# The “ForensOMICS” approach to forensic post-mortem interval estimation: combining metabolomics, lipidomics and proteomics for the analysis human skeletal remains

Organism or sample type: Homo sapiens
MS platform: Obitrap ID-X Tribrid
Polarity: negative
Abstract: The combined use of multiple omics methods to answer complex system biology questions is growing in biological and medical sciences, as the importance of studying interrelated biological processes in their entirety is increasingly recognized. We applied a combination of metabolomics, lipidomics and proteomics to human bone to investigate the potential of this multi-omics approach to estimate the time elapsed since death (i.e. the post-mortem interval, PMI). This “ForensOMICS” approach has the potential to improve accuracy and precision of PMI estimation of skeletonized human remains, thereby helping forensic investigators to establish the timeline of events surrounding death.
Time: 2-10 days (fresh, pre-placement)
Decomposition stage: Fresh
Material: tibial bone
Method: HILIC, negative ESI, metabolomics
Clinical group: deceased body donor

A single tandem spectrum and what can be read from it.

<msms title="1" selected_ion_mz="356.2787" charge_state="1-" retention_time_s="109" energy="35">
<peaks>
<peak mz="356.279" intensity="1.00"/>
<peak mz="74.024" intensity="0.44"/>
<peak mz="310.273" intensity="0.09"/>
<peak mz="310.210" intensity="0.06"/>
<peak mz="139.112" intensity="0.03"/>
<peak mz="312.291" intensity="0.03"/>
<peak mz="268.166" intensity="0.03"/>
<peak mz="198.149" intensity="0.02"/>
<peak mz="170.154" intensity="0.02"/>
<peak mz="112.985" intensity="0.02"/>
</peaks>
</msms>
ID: Tentative composition C20H38NO4-. Confidence 0.61.
Peak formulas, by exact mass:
  356.279 = C20H38NO4- (precursor)
  312.291 = C19H38NO2-
  310.273 = C19H36NO2-
  198.149 = C11H20NO2-
  170.154 = C10H20NO-
  139.112 = C9H15O-
  74.024 = C2H4NO2-
